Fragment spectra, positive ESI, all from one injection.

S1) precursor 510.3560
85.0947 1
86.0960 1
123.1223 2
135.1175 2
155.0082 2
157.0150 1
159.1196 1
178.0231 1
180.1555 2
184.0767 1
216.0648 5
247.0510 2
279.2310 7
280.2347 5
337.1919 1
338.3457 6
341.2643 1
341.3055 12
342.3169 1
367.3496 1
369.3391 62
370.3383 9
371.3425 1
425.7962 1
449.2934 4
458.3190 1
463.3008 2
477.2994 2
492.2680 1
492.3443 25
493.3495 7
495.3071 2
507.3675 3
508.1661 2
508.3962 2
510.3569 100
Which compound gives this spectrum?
Lipid: LPE 20:0 (C25H52NO7P, [M+H]+). RT 584 s.
Peaks: 341.3055 C21H41O3+; 510.3569 C25H53NO7P+ precursor

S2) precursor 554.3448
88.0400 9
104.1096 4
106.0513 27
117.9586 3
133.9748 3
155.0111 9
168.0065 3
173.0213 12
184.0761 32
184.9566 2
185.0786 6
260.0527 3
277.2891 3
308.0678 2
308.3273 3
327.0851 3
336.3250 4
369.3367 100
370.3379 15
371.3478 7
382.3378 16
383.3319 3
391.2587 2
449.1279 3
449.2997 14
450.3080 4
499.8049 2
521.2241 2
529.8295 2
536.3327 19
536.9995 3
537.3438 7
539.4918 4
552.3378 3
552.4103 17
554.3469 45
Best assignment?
[M+H]+ of LPS 20:0, C26H52NO9P. (p = 0.90). RT 590 s.
Peaks: 88.0400 C3H6NO2+; 155.0111 C3H8O5P+; 173.0213 C3H10O6P+; 184.0761 C12H10NO+; 369.3367 C23H45O3+; 554.3469 C26H53NO9P+ precursor

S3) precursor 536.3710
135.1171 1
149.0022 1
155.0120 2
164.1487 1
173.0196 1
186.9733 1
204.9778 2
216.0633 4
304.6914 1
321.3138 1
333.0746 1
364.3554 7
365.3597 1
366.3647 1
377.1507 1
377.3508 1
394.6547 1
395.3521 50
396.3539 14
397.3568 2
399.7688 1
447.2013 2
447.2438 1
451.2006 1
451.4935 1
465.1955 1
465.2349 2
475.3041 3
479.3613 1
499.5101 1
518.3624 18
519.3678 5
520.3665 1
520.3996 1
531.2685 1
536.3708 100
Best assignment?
Fragments are those of a lysophosphatidylethanolamine. Mass fits LPE 22:1, C27H54NO7P, as [M+H]+. The chain is known only by its carbons and double bonds. RT 593 s.
Peaks: 216.0633 C5H15NO6P+; 395.3521 C25H47O3+; 518.3624 C27H53NO6P+; 536.3708 C27H55NO7P+ precursor

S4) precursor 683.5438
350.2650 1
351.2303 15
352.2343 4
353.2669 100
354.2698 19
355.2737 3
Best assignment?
Ion formula C38H76NaO8+; adduct and structure open. (p = 0.95). RT 600 s.
Peaks: 353.2669 C19H38NaO4+

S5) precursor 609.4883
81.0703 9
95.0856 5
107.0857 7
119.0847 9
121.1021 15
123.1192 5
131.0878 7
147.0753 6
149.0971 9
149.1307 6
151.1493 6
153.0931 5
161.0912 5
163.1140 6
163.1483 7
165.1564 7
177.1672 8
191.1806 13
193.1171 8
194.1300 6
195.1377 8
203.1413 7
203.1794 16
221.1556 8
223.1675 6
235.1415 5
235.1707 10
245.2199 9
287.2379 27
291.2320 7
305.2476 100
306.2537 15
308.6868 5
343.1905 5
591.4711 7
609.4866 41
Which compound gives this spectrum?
Ion formula C40H65O4+; adduct and structure open. (p = 1.00). RT 609 s.
Peaks: 81.0703 C6H9+; 95.0856 C7H11+; 107.0857 C8H11+; 121.1021 C9H13+; 149.0971 C10H13O+; 151.1493 C11H19+; 163.1483 C12H19+; 191.1806 C14H23+; 195.1377 C12H19O2+; 203.1794 C15H23+; 235.1707 C15H23O2+; 287.2379 C20H31O+; 291.2320 C19H31O2+; 305.2476 C20H33O2+; 343.1905 C21H27O4+; 609.4866 C40H65O4+ precursor

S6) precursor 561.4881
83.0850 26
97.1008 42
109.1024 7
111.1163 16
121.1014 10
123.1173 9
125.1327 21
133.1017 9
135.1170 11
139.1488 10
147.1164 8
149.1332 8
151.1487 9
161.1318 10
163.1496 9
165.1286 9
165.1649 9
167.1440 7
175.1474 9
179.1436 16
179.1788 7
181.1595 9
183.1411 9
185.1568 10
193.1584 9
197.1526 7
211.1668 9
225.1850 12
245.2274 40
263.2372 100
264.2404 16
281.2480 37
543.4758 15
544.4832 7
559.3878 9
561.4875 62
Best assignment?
Ion formula C36H65O4+; adduct and structure open. (p = 1.00). RT 612 s.
Peaks: 83.0850 C6H11+; 97.1008 C7H13+; 109.1024 C8H13+; 111.1163 C8H15+; 121.1014 C9H13+; 123.1173 C9H15+; 125.1327 C9H17+; 133.1017 C10H13+; 135.1170 C10H15+; 139.1488 C10H19+; 147.1164 C11H15+; 149.1332 C11H17+; 151.1487 C11H19+; 165.1286 C11H17O+; 165.1649 C12H21+; 167.1440 C11H19O+; 179.1436 C12H19O+; 181.1595 C12H21O+; 193.1584 C13H21O+; 225.1850 C14H25O2+; 245.2274 C18H29+; 263.2372 C18H31O+; 281.2480 C18H33O2+; 561.4875 C36H65O4+ precursor

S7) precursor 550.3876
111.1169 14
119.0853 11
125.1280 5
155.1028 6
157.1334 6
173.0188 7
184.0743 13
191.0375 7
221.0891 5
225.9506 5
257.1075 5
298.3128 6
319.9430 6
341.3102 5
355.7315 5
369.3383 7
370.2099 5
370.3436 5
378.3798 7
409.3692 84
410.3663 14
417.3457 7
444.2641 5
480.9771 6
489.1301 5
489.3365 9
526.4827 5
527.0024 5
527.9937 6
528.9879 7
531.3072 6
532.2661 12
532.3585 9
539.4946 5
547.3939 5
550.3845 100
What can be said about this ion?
The ion is best explained as C28H57NO7P+. RT 618 s.
Peaks: 111.1169 C8H15+; 119.0853 C9H11+; 184.0743 C5H15NO4P+; 369.3383 C23H45O3+; 409.3692 C26H49O3+; 489.3365 C26H50O6P+; 550.3845 C28H57NO7P+ precursor

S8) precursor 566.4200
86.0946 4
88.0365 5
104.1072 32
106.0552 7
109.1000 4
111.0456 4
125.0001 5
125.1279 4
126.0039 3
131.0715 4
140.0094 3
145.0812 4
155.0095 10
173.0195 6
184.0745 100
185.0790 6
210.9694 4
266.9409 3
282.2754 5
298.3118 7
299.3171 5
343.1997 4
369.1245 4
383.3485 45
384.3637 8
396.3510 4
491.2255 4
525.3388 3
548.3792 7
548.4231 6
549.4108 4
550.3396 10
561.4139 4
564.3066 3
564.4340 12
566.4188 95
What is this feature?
Level 3: LPC 21:0 | C29H60NO7P | [M+H]+. RT 623 s.
Peaks: 104.1072 C5H14NO+; 125.0001 C2H6O4P+; 184.0745 C5H15NO4P+; 298.3118 C19H40NO+; 384.3637 C27H46N+; 566.4188 C29H61NO7P+ precursor

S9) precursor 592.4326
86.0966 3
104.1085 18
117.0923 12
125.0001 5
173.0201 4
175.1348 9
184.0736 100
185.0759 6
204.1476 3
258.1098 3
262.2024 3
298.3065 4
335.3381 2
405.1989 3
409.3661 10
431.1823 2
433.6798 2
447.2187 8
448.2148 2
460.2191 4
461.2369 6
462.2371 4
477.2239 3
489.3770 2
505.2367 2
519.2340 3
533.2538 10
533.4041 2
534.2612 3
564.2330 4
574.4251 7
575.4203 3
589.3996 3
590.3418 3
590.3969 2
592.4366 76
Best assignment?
[M+H]+ of LPC 23:1, C31H62NO7P (rule-based lipid annotation). RT 629 s.
Peaks: 117.0923 C6H13O2+; 125.0001 C2H6O4P+; 184.0736 C5H15NO4P+; 574.4251 C31H61NO6P+; 592.4366 C31H63NO7P+ precursor

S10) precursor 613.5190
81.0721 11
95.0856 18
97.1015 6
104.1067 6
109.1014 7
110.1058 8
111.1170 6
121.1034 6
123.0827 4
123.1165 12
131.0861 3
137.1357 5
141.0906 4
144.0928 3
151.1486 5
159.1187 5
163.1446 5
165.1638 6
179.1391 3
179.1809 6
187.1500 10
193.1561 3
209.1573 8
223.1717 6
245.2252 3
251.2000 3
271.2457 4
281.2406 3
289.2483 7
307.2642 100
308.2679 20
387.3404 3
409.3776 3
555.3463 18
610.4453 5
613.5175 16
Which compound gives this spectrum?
Ion formula C40H69O4+; adduct and structure open. (p = 0.94). RT 629 s.
Peaks: 95.0856 C7H11+; 97.1015 C7H13+; 109.1014 C8H13+; 111.1170 C8H15+; 123.1165 C9H15+; 151.1486 C11H19+; 165.1638 C12H21+; 179.1809 C13H23+; 307.2642 C20H35O2+; 613.5175 C40H69O4+ precursor

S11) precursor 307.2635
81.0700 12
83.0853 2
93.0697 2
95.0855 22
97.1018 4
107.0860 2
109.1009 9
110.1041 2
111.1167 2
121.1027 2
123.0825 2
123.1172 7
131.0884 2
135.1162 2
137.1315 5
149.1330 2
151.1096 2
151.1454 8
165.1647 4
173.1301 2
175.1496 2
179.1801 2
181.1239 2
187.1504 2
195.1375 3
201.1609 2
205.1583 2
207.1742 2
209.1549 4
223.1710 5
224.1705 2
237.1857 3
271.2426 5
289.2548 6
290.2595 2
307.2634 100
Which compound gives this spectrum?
Ion formula C20H35O2+; adduct and structure open. (p = 1.00). RT 630 s.
Peaks: 81.0700 C6H9+; 83.0853 C6H11+; 93.0697 C7H9+; 95.0855 C7H11+; 97.1018 C7H13+; 107.0860 C8H11+; 109.1009 C8H13+; 111.1167 C8H15+; 123.1172 C9H15+; 149.1330 C11H17+; 165.1647 C12H21+; 175.1496 C13H19+; 179.1801 C13H23+; 195.1375 C12H19O2+; 205.1583 C14H21O+; 207.1742 C14H23O+; 209.1549 C13H21O2+; 237.1857 C15H25O2+; 271.2426 C20H31+; 307.2634 C20H35O2+ precursor

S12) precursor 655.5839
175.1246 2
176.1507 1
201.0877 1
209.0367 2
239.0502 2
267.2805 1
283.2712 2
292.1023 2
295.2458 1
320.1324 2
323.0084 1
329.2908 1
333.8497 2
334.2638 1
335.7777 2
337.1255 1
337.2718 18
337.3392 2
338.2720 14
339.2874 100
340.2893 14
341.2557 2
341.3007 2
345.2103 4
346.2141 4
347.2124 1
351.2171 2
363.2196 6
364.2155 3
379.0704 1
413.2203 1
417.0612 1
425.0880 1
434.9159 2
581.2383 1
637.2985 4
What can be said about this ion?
Ion formula C38H80NaO6+; adduct and structure open. (p = 0.91). RT 632 s.
Peaks: 339.2874 C19H40NaO3+

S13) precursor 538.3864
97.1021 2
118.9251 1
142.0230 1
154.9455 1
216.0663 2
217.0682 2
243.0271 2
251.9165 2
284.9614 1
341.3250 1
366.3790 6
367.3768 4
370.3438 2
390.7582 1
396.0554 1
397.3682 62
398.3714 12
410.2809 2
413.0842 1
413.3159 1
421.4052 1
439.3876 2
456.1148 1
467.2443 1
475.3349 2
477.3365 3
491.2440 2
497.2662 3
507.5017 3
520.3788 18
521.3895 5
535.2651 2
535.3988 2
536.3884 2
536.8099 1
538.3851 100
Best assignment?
Fragments are those of a lysophosphatidylethanolamine. Mass fits LPE 22:0, C27H56NO7P, as [M+H]+. Branching and the place of the chain on the backbone are not determined. RT 635 s.
Peaks: 397.3682 C25H49O3+; 477.3365 C25H50O6P+; 520.3788 C27H55NO6P+; 538.3851 C27H57NO7P+ precursor

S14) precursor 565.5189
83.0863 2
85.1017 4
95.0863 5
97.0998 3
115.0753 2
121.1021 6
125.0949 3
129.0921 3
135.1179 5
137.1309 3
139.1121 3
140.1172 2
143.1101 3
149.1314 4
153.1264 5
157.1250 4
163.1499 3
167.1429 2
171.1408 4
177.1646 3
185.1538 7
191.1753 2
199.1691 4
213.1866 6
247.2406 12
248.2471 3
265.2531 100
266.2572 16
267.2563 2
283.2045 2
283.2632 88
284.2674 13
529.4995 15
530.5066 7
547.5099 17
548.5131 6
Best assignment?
Ion formula C36H69O4+; adduct and structure open. (p = 1.00). RT 650 s.
Peaks: 95.0863 C7H11+; 121.1021 C9H13+; 135.1179 C10H15+; 185.1538 C11H21O2+; 199.1691 C12H23O2+; 265.2531 C18H33O+; 283.2632 C18H35O2+; 529.4995 C36H65O2+; 547.5099 C36H67O3+

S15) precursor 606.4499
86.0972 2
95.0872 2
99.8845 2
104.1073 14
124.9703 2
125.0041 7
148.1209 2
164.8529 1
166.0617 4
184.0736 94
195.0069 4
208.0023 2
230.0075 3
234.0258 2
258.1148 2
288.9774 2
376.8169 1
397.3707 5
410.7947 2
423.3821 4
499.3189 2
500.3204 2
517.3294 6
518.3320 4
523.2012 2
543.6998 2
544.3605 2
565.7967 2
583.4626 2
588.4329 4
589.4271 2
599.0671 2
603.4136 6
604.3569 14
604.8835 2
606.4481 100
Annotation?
Level 3: LPC 24:1 | C32H64NO7P | [M+H]+. RT 658 s.
Peaks: 104.1073 C5H14NO+; 184.0736 C5H15NO4P+; 606.4481 C32H65NO7P+ precursor

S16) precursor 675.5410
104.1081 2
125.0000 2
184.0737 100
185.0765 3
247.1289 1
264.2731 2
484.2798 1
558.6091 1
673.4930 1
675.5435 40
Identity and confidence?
Ion C37H76N2O6P+, likely [M+H]+ of C37H75N2O6P; structure open. (p = 0.96). RT 711 s.
Peaks: 184.0737 C5H15NO4P+; 675.5435 C37H76N2O6P+ precursor

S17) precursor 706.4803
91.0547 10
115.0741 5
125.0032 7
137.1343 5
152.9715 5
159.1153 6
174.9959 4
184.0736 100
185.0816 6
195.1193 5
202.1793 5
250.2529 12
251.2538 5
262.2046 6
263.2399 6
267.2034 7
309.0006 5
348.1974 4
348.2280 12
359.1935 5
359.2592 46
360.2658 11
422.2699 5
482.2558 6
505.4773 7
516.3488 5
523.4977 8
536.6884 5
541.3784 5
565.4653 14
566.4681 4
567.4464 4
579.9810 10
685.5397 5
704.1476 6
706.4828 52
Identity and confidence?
Ion formula C40H69NO7P+; adduct and structure open. Class: Glycerophospholipids. (p = 0.93). RT 725 s.
Peaks: 91.0547 C7H7+; 184.0736 C5H15NO4P+; 185.0816 C9H13O4+; 250.2529 C17H32N+; 348.1974 C23H26NO2+; 359.2592 C23H35O3+; 360.2658 C23H36O3+•; 565.4653 C34H64NO3P+•; 706.4828 C40H69NO7P+ precursor

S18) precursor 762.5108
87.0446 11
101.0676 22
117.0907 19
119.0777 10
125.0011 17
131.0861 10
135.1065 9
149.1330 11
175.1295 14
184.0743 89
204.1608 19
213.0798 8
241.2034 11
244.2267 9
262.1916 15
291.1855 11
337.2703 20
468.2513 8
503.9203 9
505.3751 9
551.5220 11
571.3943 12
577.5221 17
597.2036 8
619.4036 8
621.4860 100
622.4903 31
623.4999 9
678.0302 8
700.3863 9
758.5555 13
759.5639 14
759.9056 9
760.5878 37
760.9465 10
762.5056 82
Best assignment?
Precursor ion composition C43H73NO8P+; no structure assigned. RT 727 s.
Peaks: 87.0446 C4H7O2+; 117.0907 C6H13O2+; 125.0011 C2H6O4P+; 131.0861 C10H11+; 149.1330 C11H17+; 184.0743 C5H15NO4P+; 204.1608 C10H22NO3+; 468.2513 C24H39NO6P+; 551.5220 C39H67O+; 571.3943 C35H56O4P+; 577.5221 C37H69O4+; 762.5056 C43H73NO8P+ precursor

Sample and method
Organism or sample type: Mus musculus
Mass spectrometer: Bruker impact HD (Q-TOF)
Preparation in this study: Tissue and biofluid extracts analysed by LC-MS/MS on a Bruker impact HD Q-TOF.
Sample: material: colon; treatment: saline (vehicle control); time: embryonic day 17.5
Title: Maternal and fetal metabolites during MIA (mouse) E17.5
Tags: Microbiome, pregnancy, fetomaternal
Accession: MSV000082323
